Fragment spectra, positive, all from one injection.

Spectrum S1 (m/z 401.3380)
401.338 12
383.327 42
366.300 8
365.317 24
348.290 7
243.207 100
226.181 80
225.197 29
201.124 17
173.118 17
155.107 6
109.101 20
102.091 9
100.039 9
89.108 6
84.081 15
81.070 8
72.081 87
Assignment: Ion formula probably C22H45N2O4+. Elutes at 8.6 min.
Peak formulas, by exact mass: m/z 72.081 C4H10N+ | m/z 81.070 C6H9+ | m/z 84.081 C5H10N+ | m/z 89.108 C4H13N2+ | m/z 100.039 C4H6NO2+ | m/z 102.091 C5H12NO+ | m/z 109.101 C8H13+ | m/z 155.107 C9H15O2+ | m/z 173.118 C9H17O3+ | m/z 201.124 C9H17N2O3+ | m/z 225.197 C13H25N2O+ (loss of C9H20O3) | m/z 226.181 C13H24NO2+ (loss of C9H21NO2) | m/z 243.207 C13H27N2O2+ (loss of C9H18O2) | m/z 348.290 C22H38NO2+ (loss of 2 H2O + NH3) | m/z 365.317 C22H41N2O2+ (loss of 2 H2O) | m/z 366.300 C22H40NO3+ (loss of H2O + NH3) | m/z 383.327 C22H43N2O3+ (loss of H2O) | m/z 401.338 C22H45N2O4+ precursor

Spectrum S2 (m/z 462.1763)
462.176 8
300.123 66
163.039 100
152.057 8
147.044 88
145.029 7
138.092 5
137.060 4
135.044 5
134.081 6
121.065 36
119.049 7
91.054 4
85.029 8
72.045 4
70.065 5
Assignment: Ion C23H28NO9+, likely [M+H]+ of C23H27NO9; structure open. Class: Organooxygen compounds. Elutes at 8.6 min.
Structure candidates for C23H27NO9 [M+H]+, most likely first: O=C(C=Cc1ccc(O)c(O)c1)NCCc1ccc(OC2OC(CO)C(O)C(O)C2O)cc1 (in silico) (9%) | O=C(C=Cc1ccc(O)c(OC2OC(CO)C(O)C(O)C2O)c1)NCCc1ccc(O)cc1 (in silico) (8%) | none of these (83%)
Peak formulas, by exact mass: m/z 70.065 C4H8N+ | m/z 72.045 C3H6NO+ | m/z 85.029 C4H5O2+ | m/z 91.054 C7H7+ | m/z 119.049 C8H7O+ | m/z 121.065 C8H9O+ | m/z 134.081 C5H12NO3+ | m/z 135.044 C8H7O2+ | m/z 137.060 C8H9O2+ | m/z 138.092 C8H12NO+ | m/z 145.029 C9H5O2+ | m/z 147.044 C9H7O2+ | m/z 163.039 C9H7O3+ | m/z 300.123 C17H18NO4+ (loss of C6H10O5) | m/z 462.176 C23H28NO9+ precursor

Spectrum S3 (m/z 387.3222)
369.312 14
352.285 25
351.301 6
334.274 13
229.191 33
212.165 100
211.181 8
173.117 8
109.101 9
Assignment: Ion C21H43N2O4+, likely [M+H]+ of C21H42N2O4; structure open. Elutes at 8.6 min.
Peak formulas, by exact mass: m/z 109.101 C8H13+ | m/z 173.117 C9H17O3+ | m/z 211.181 C12H23N2O+ (loss of C9H20O3) | m/z 212.165 C12H22NO2+ (loss of C9H21NO2) | m/z 229.191 C12H25N2O2+ (loss of C9H18O2) | m/z 334.274 C21H36NO2+ (loss of 2 H2O + NH3) | m/z 351.301 C21H39N2O2+ (loss of 2 H2O) | m/z 352.285 C21H38NO3+ (loss of H2O + NH3) | m/z 369.312 C21H41N2O3+ (loss of H2O)

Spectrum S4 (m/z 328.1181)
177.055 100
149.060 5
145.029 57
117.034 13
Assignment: The ion is C18H18NO5+. Elutes at 8.6 min.
Peak formulas, by exact mass: m/z 117.034 C8H5O+ | m/z 145.029 C9H5O2+ (loss of C9H13NO3) | m/z 149.060 C9H9O2+ (loss of C9H9NO3) | m/z 177.055 C10H9O3+ (loss of C8H9NO2)

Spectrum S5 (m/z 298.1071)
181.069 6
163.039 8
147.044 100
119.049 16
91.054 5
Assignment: The ion is C17H16NO4+. Elutes at 8.6 min.
Peak formulas, by exact mass: m/z 91.054 C7H7+ | m/z 119.049 C8H7O+ (loss of C9H9NO3) | m/z 147.044 C9H7O2+ (loss of C8H9NO2) | m/z 163.039 C9H7O3+ (loss of C8H9NO)

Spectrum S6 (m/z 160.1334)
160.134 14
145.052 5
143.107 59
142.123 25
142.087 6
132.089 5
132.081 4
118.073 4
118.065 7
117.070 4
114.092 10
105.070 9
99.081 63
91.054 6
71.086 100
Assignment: The ion is C8H18NO2+. Elutes at 8.6 min.
Peak formulas, by exact mass: m/z 71.086 C5H11+ (loss of C3H7NO2) | m/z 99.081 C6H11O+ (loss of C2H7NO) | m/z 114.092 C6H12NO+ (loss of C2H6O) | m/z 142.123 C8H16NO+ (loss of H2O) | m/z 143.107 C8H15O2+ (loss of NH3) | m/z 160.134 C8H18NO2+ precursor

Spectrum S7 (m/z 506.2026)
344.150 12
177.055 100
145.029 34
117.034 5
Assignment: Ion C25H32NO10+, likely [M+H]+ of C25H31NO10; structure open. Class: Organooxygen compounds. Elutes at 8.6 min.
Structure candidates for C25H31NO10 [M+H]+, most likely first: Cimicifugamide, COc1cc(CCNC(=O)C=Cc2ccc(OC3OC(CO)C(O)C(O)C3O)c(OC)c2)ccc1O (28%) | COc1cc(C=CC(=O)NCCc2ccc(OC3OC(CO)C(O)C(O)C3O)c(OC)c2)ccc1O (in silico) (13%) | none of these (59%)
Peak formulas, by exact mass: m/z 117.034 C8H5O+ | m/z 145.029 C9H5O2+ | m/z 177.055 C10H9O3+ | m/z 344.150 C19H22NO5+ (loss of C6H10O5)

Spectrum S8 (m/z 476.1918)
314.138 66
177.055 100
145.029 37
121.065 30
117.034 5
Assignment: Ion C24H30NO9+, likely [M+H]+ of C24H29NO9; structure open. Elutes at 8.6 min.
Structure candidates for C24H29NO9 [M+H]+, most likely first: COc1cc(C=CC(=O)NCCc2ccc(O)cc2)ccc1OC1OC(CO)C(O)C(O)C1O (47%) | N-feruloyl tyramine-4-O-glucoside, COc1cc(C=CC(=O)NCCc2ccc(OC3OC(CO)C(O)C(O)C3O)cc2)ccc1O (30%) | none of these (23%)
Peak formulas, by exact mass: m/z 117.034 C8H5O+ | m/z 121.065 C8H9O+ | m/z 145.029 C9H5O2+ | m/z 177.055 C10H9O3+ | m/z 314.138 C18H20NO4+ (loss of C6H10O5)

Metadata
Source: Solanum lycopersicum
Acquired on: Q Exactive
This injection: method: Scherzo column, positive ESI, Q Exactive; extract: methanol-water (1:1); material: Endocarp
Dataset: Tomato Endophyte Positive Mode
Tags: Tomato, Endophyte
